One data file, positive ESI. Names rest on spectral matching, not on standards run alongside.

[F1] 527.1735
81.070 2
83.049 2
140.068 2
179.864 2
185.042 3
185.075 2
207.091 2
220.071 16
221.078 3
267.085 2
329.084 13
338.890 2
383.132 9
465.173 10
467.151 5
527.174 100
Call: Likely formula C22H32O13 ([M+Na]+, ion C22H32NaO13+). Likely class: Saccharolipids. (p = 0.96). Retention 146 s.
Annotated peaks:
- 81.070 C6H9+
- 83.049 C5H7O+
- 185.042 C6H10NaO5+
- 220.071 C10H13NaO4+•
- 221.078 C10H14NaO4+
- 267.085 C11H16NaO6+
- 329.084 C12H18NaO9+
- 465.173 C21H30NaO10+
- 467.151 C20H28NaO11+
- 527.174 precursor
Structure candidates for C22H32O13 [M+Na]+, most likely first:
- COc1cc(CCO)cc(OC)c1OC1OC(COC(=O)CC(C)(O)CC(=O)O)C(O)C(O)C1O (in silico) 0.10
- COc1cc(CC(O)CO)ccc1OC1OC(COC(=O)CC(C)(O)CC(=O)O)C(O)C(O)C1O (in silico) 0.04
- something else 0.86

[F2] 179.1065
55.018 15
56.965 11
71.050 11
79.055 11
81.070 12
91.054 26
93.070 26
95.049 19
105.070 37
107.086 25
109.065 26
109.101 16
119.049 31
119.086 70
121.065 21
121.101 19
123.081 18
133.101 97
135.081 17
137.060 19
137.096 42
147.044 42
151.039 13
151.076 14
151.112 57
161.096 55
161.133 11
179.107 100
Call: Ion formula C11H15O2+; adduct and structure open. (p = 1.00). Retention 146 s.
Annotated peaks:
- 55.018 C3H3O+
- 71.050 C4H7O+
- 79.055 C6H7+
- 81.070 C6H9+
- 91.054 C7H7+
- 93.070 C7H9+
- 95.049 C6H7O+
- 105.070 C8H9+
- 107.086 C8H11+
- 109.065 C7H9O+
- 109.101 C8H13+
- 119.049 C8H7O+
- 119.086 C9H11+
- 121.065 C8H9O+
- 121.101 C9H13+
- 123.081 C8H11O+
- 133.101 C10H13+
- 135.081 C9H11O+
- 137.060 C8H9O2+
- 137.096 C9H13O+
- 151.076 C9H11O2+
- 151.112 C10H15O+
- 161.096 C11H13O+
- 179.107 precursor

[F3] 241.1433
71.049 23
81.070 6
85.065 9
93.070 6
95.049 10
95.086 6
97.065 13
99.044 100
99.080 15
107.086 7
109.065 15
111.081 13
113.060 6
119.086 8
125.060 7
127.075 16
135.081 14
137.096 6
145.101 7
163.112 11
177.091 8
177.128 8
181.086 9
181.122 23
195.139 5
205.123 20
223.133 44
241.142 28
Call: Ion formula C13H21O4+; adduct and structure open. (p = 0.99). Retention 148 s.
Annotated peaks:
- 71.049 C4H7O+
- 81.070 C6H9+
- 85.065 C5H9O+
- 93.070 C7H9+
- 95.049 C6H7O+
- 95.086 C7H11+
- 97.065 C6H9O+
- 99.044 C5H7O2+
- 99.080 C6H11O+
- 107.086 C8H11+
- 109.065 C7H9O+
- 111.081 C7H11O+
- 113.060 C6H9O2+
- 119.086 C9H11+
- 125.060 C7H9O2+
- 127.075 C7H11O2+
- 135.081 C9H11O+
- 137.096 C9H13O+
- 145.101 C11H13+
- 163.112 C11H15O+
- 177.091 C11H13O2+
- 177.128 C12H17O+
- 181.086 C10H13O3+
- 181.122 C11H17O2+
- 205.123 C13H17O2+
- 223.133 C13H19O3+
- 241.142 precursor
Structure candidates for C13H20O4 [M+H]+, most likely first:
- tridecane-2,5,8,11-tetrone, CCC(=O)CCC(=O)CCC(=O)CCC(C)=O 0.10
- tridecane-2,5,8,12-tetrone, CC(=O)CCCC(=O)CCC(=O)CCC(C)=O 0.06
- tridecane-2,5,9,12-tetrone, CC(=O)CCC(=O)CCCC(=O)CCC(C)=O 0.06
- something else 0.78

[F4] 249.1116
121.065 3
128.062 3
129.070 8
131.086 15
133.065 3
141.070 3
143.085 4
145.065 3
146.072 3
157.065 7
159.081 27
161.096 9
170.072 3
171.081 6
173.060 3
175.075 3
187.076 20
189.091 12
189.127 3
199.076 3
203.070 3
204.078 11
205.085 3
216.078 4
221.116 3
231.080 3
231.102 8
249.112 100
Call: Ion formula C14H17O4+; adduct and structure open. (p = 1.00). Retention 149 s.
Annotated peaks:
- 121.065 C8H9O+
- 128.062 C10H8+•
- 129.070 C10H9+
- 131.086 C10H11+
- 133.065 C9H9O+
- 141.070 C11H9+
- 143.085 C11H11+
- 145.065 C10H9O+
- 157.065 C11H9O+
- 159.081 C11H11O+
- 161.096 C11H13O+
- 170.072 C12H10O+•
- 171.081 C12H11O+
- 173.060 C11H9O2+
- 175.075 C11H11O2+
- 187.076 C12H11O2+
- 189.091 C12H13O2+
- 199.076 C13H11O2+
- 203.070 C12H11O3+
- 204.078 C12H12O3+•
- 216.078 C13H12O3+•
- 231.102 C14H15O3+
- 249.112 precursor

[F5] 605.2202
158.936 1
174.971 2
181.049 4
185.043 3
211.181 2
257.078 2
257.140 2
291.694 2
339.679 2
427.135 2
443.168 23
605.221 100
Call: Likely formula C28H38O13 ([M+Na]+, ion C28H38NaO13+). (p = 0.95). Retention 150 s.
Annotated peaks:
- 181.049 C9H9O4+
- 185.043 C6H10NaO5+
- 257.078 C13H14NaO4+
- 427.135 C21H24NaO8+
- 443.168 C22H28NaO8+
- 605.221 precursor
Structure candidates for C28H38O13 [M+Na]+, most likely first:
- Tortoside B (Manglieside E), COc1cc(C2OCC(Cc3cc(OC)c(OC4OC(CO)C(O)C(O)C4O)c(OC)c3)C2CO)cc(OC)c1O 0.12
- Lyoniresinol 9'-glucoside, COc1cc(C2c3c(cc(OC)c(O)c3OC)CC(CO)C2COC2OC(CO)C(O)C(O)C2O)cc(OC)c1O 0.11
- COc1cc(C2c3cc(OC)c(OC4OC(CO)C(O)C(O)C4O)c(OC)c3CC(CO)C2CO)cc(OC)c1O 0.11
- 5,5'-Dimethoxylariciresinol 4-O-glucoside, COc1cc(CC2COC(c3cc(OC)c(OC4OC(CO)C(O)C(O)C4O)c(OC)c3)C2CO)cc(OC)c1O 0.09
- something else 0.57

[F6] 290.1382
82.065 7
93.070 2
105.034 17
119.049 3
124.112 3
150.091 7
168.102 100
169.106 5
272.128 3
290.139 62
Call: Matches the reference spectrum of Benzoylecgonine. Formula C16H19NO4, ion [M+H]+, structure CN1C2CCC1C(C(=O)O)C(OC(=O)c1ccccc1)C2. Class: Benzene and substituted derivatives. Retention 152 s.
Annotated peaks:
- 82.065 C5H8N+
- 93.070 C7H9+
- 105.034 C7H5O+ benzoyl
- 119.049 C8H7O+
- 124.112 C8H14N+
- 150.091 C9H12NO+
- 168.102 C9H14NO2+ from *C1CC2CCC(C1C(=O)O)N2C
- 272.128 C16H18NO3+
- 290.139 precursor

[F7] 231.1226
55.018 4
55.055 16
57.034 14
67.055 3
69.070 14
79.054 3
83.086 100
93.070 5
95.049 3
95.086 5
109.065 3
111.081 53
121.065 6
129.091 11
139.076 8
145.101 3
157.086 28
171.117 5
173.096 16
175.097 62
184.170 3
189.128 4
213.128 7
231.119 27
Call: Ion formula C11H19O5+; adduct and structure open. (p = 0.99). Retention 153 s.
Annotated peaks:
- 55.055 C4H7+
- 57.034 C3H5O+
- 69.070 C5H9+
- 83.086 C6H11+
- 93.070 C7H9+
- 95.086 C7H11+
- 111.081 C7H11O+
- 121.065 C8H9O+
- 129.091 C7H13O2+
- 139.076 C8H11O2+
- 157.086 C8H13O3+
- 175.097 C8H15O4+
Structure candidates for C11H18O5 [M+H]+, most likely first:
- 8-(oxiran-2-ylmethoxy)-8-oxooctanoic acid, O=C(O)CCCCCCC(=O)OCC1CO1 0.24
- O=C1CCCCCCC(=O)OC(CO)CO1 (in silico) 0.03
- something else 0.73

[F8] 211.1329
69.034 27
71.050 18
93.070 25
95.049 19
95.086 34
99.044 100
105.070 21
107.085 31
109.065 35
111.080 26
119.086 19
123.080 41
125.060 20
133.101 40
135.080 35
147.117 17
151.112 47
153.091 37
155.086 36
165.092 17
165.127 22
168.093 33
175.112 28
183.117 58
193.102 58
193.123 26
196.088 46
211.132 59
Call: Likely formula C12H18O3 ([M+H]+, ion C12H19O3+). (p = 0.94). Retention 153 s.
Annotated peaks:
- 69.034 C4H5O+
- 71.050 C4H7O+
- 93.070 C7H9+
- 95.049 C6H7O+
- 95.086 C7H11+
- 99.044 C5H7O2+
- 105.070 C8H9+
- 107.085 C8H11+
- 109.065 C7H9O+
- 111.080 C7H11O+
- 119.086 C9H11+
- 123.080 C8H11O+
- 125.060 C7H9O2+
- 133.101 C10H13+
- 135.080 C9H11O+
- 147.117 C11H15+
- 151.112 C10H15O+
- 153.091 C9H13O2+
- 165.092 C10H13O2+
- 165.127 C11H17O+
- 175.112 C12H15O+
- 193.123 C12H17O2+
- 211.132 precursor
Structure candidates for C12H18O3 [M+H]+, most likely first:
- CC(=O)C=CC12OC1CC(O)CC2(C)C 0.08
- Jasmonic acid, CCC=CCC1C(=O)CCC1CC(=O)O 0.03
- something else 0.89

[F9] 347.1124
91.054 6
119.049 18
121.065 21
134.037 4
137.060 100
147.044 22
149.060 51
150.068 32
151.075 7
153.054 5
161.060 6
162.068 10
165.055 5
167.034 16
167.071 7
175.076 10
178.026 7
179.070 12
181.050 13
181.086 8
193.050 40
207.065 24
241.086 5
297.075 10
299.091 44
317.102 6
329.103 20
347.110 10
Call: Ion formula C18H19O7+; adduct and structure open. (p = 1.00). Retention 153 s.
Annotated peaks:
- 91.054 C7H7+
- 119.049 C8H7O+
- 121.065 C8H9O+
- 137.060 C8H9O2+
- 147.044 C9H7O2+
- 149.060 C9H9O2+
- 150.068 C9H10O2+•
- 151.075 C9H11O2+
- 153.054 C8H9O3+
- 161.060 C10H9O2+
- 162.068 C10H10O2+•
- 165.055 C9H9O3+
- 167.034 C8H7O4+
- 167.071 C9H11O3+
- 175.076 C11H11O2+
- 179.070 C10H11O3+
- 181.050 C9H9O4+
- 181.086 C10H13O3+
- 193.050 C10H9O4+
- 207.065 C11H11O4+
- 241.086 C15H13O3+
- 297.075 C17H13O5+
- 299.091 C17H15O5+
- 317.102 C17H17O6+
- 329.103 C18H17O6+
- 347.110 precursor
Structure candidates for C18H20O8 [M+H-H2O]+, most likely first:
- guaiacylglycerol-beta-vanillic acid ether, COc1cc(C(O)C(CO)Oc2ccc(C(=O)O)cc2OC)ccc1O 0.10
- something else 0.90

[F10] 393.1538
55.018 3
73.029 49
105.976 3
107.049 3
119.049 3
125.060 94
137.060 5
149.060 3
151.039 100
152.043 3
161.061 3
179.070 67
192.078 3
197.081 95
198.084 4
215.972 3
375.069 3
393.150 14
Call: Ion formula C20H25O8+; adduct and structure open. Likely class: Organooxygen compounds. (p = 1.00). Retention 155 s.
Annotated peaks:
- 73.029 C3H5O2+
- 125.060 C7H9O2+
- 137.060 C8H9O2+
- 151.039 C8H7O3+
- 179.070 C10H11O3+
- 197.081 C10H13O4+
- 393.150 precursor

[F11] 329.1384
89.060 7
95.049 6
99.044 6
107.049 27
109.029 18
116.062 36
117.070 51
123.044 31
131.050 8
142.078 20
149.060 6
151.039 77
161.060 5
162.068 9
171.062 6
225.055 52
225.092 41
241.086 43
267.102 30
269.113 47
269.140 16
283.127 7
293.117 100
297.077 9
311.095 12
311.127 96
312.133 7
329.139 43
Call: Ion formula C19H21O5+; adduct and structure open. (p = 1.00). Retention 155 s.
Annotated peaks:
- 95.049 C6H7O+
- 99.044 C5H7O2+
- 107.049 C7H7O+
- 109.029 C6H5O2+
- 116.062 C9H8+•
- 117.070 C9H9+
- 123.044 C7H7O2+
- 131.050 C9H7O+
- 142.078 C11H10+•
- 149.060 C9H9O2+
- 151.039 C8H7O3+
- 161.060 C10H9O2+
- 225.055 C14H9O3+
- 225.092 C15H13O2+
- 241.086 C15H13O3+
- 267.102 C17H15O3+
- 293.117 C19H17O3+
- 311.127 C19H19O4+
- 329.139 precursor

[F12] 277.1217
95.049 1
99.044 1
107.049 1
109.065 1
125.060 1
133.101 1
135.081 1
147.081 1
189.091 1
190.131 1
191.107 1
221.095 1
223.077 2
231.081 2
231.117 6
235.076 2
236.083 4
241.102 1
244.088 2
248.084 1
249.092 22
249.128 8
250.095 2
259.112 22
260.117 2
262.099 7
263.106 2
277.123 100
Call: Ion formula C19H17O2+; adduct and structure open. (p = 1.00). Retention 156 s.
Annotated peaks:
- 135.081 C9H11O+
- 221.095 C16H13O+
- 231.081 C17H11O+
- 231.117 C18H15+
- 235.076 C16H11O2+
- 236.083 C16H12O2+•
- 249.092 C17H13O2+
- 249.128 C18H17O+
- 259.112 C19H15O+
- 262.099 C18H14O2+•
- 263.106 C18H15O2+
- 277.123 precursor
Structure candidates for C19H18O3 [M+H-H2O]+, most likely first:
- CC12c3ccc4c(c3C(=O)c3occ(c31)CCC2O)CCC4 0.06
- O=C1C=CCCc2ccc(O)c(c2)-c2cc(ccc2O)CC1 0.04
- something else 0.90

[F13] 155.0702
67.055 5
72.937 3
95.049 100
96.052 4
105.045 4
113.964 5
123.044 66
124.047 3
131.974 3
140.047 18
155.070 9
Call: Likely formula C8H10O3 ([M+H]+, ion C8H11O3+). (p = 0.94). Retention 159 s.
Annotated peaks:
- 67.055 C5H7+
- 95.049 C6H7O+
- 123.044 C7H7O2+
- 140.047 C7H8O3+•
- 155.070 precursor
Structure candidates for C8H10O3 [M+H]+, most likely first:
- Syringol, COc1cccc(OC)c1O 0.18
- 2,5-Dimethoxyphenol, COc1ccc(OC)c(O)c1 0.04
- something else 0.78

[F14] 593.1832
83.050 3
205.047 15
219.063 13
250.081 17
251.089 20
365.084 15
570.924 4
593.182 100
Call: Likely formula C26H34O14 ([M+Na]+, ion C26H34NaO14+). (p = 0.96). Retention 159 s.
Annotated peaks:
- 83.050 C5H7O+
- 205.047 C9H10NaO4+
- 219.063 C10H12NaO4+
- 250.081 C11H15NaO5+•
- 251.089 C11H16NaO5+
- 365.084 C15H18NaO9+
- 593.182 precursor
Structure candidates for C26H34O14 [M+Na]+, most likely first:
- COc1cc(C(=O)OCC2OC(Oc3c(OC)cc(CC(O)CO)cc3OC)C(O)C(O)C2O)cc(OC)c1O (in silico) 0.11
- something else 0.89

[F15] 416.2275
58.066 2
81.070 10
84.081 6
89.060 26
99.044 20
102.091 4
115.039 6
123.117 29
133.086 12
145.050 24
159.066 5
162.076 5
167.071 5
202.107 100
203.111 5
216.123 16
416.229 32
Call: Likely formula C20H33NO8 ([M+H]+, ion C20H34NO8+). (p = 0.93). Retention 159 s.
Annotated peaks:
- 81.070 C6H9+
- 84.081 C5H10N+
- 89.060 C4H9O2+
- 99.044 C5H7O2+
- 102.091 C5H12NO+
- 115.039 C5H7O3+
- 123.117 C9H15+
- 133.086 C6H13O3+
- 145.050 C6H9O4+
- 159.066 C7H11O4+
- 162.076 C6H12NO4+
- 167.071 C9H11O3+
- 202.107 C9H16NO4+
- 216.123 C10H18NO4+
- 416.229 precursor

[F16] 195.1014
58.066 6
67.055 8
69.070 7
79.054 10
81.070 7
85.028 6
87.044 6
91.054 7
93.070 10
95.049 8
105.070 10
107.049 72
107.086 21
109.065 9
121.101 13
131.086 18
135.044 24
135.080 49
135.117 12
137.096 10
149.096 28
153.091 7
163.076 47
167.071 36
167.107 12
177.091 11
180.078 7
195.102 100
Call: Ion formula C11H15O3+; adduct and structure open. (p = 1.00). Retention 160 s.
Annotated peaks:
- 67.055 C5H7+
- 69.070 C5H9+
- 79.054 C6H7+
- 81.070 C6H9+
- 85.028 C4H5O2+
- 87.044 C4H7O2+
- 91.054 C7H7+
- 93.070 C7H9+
- 95.049 C6H7O+
- 105.070 C8H9+
- 107.049 C7H7O+
- 107.086 C8H11+
- 109.065 C7H9O+
- 121.101 C9H13+
- 131.086 C10H11+
- 135.044 C8H7O2+
- 135.080 C9H11O+
- 137.096 C9H13O+
- 149.096 C10H13O+
- 153.091 C9H13O2+
- 163.076 C10H11O2+
- 167.071 C9H11O3+
- 167.107 C10H15O2+
- 177.091 C11H13O2+
- 195.102 precursor

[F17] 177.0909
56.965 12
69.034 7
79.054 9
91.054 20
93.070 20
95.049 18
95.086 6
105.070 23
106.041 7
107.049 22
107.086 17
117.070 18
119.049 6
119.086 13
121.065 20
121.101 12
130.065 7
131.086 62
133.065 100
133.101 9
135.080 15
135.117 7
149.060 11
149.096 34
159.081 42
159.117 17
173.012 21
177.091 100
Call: Ion formula C11H13O2+; adduct and structure open. (p = 1.00). Retention 161 s.
Annotated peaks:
- 69.034 C4H5O+
- 79.054 C6H7+
- 91.054 C7H7+
- 93.070 C7H9+
- 95.049 C6H7O+
- 95.086 C7H11+
- 105.070 C8H9+
- 107.049 C7H7O+
- 107.086 C8H11+
- 117.070 C9H9+
- 119.049 C8H7O+
- 119.086 C9H11+
- 121.065 C8H9O+
- 121.101 C9H13+
- 131.086 C10H11+
- 133.065 C9H9O+
- 133.101 C10H13+
- 135.080 C9H11O+
- 149.060 C9H9O2+
- 149.096 C10H13O+
- 159.081 C11H11O+
- 177.091 precursor

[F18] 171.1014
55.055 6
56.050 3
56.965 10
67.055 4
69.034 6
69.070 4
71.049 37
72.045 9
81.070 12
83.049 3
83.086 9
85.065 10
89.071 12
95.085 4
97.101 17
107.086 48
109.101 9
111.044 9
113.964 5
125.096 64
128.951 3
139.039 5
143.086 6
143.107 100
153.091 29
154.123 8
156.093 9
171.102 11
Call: Ion formula C9H15O3+; adduct and structure open. (p = 1.00). Retention 161 s.
Annotated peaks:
- 55.055 C4H7+
- 67.055 C5H7+
- 69.034 C4H5O+
- 69.070 C5H9+
- 71.049 C4H7O+
- 81.070 C6H9+
- 83.086 C6H11+
- 85.065 C5H9O+
- 95.085 C7H11+
- 97.101 C7H13+
- 107.086 C8H11+
- 109.101 C8H13+
- 111.044 C6H7O2+
- 125.096 C8H13O+
- 143.107 C8H15O2+
- 153.091 C9H13O2+
- 171.102 precursor

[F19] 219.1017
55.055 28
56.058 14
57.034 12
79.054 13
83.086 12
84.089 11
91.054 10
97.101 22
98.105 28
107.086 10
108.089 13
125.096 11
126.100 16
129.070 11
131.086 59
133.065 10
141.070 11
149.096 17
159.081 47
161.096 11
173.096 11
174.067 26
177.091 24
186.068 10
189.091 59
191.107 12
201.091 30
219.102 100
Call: Ion formula C13H15O3+; adduct and structure open. (p = 1.00). Retention 162 s.
Annotated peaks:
- 55.055 C4H7+
- 57.034 C3H5O+
- 79.054 C6H7+
- 83.086 C6H11+
- 91.054 C7H7+
- 107.086 C8H11+
- 129.070 C10H9+
- 131.086 C10H11+
- 133.065 C9H9O+
- 141.070 C11H9+
- 149.096 C10H13O+
- 159.081 C11H11O+
- 161.096 C11H13O+
- 173.096 C12H13O+
- 174.067 C11H10O2+•
- 177.091 C11H13O2+
- 186.068 C12H10O2+•
- 189.091 C12H13O2+
- 191.107 C12H15O2+
- 201.091 C13H13O2+
- 219.102 precursor

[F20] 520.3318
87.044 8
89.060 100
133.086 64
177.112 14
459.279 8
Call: Neutral formula C22H46O12 ([M+NH4]+); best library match undecaethylene glycol, SMILES OCCOCCOCCOCCOCCOCCOCCOCCOCCOCCOCCO. Compound class: Organic oxygen compounds / Organooxygen compounds. Retention 164 s.
Annotated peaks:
- 87.044 C4H7O2+
- 89.060 C4H9O2+ from *CCOCCO
- 133.086 C6H13O3+ from *CCOCCOCCO
- 177.112 C8H17O4+ from *CCOCCOCCOCCO

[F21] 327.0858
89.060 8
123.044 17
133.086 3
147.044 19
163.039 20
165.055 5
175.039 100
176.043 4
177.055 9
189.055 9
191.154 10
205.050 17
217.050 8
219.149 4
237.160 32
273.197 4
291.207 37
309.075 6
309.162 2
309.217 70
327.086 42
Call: Ion formula C18H15O6+; adduct and structure open. (p = 0.93). Retention 164 s.
Annotated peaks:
- 123.044 C7H7O2+
- 147.044 C9H7O2+
- 163.039 C9H7O3+
- 165.055 C9H9O3+
- 175.039 C10H7O3+
- 177.055 C10H9O3+
- 189.055 C11H9O3+
- 205.050 C11H9O4+
- 217.050 C12H9O4+
- 309.075 C18H13O5+
- 327.086 precursor

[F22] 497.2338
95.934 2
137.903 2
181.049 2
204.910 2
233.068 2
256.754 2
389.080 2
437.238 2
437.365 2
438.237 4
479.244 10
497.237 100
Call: Unassigned. Retention 165 s.

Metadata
Mass spectrometer: Q Exactive
This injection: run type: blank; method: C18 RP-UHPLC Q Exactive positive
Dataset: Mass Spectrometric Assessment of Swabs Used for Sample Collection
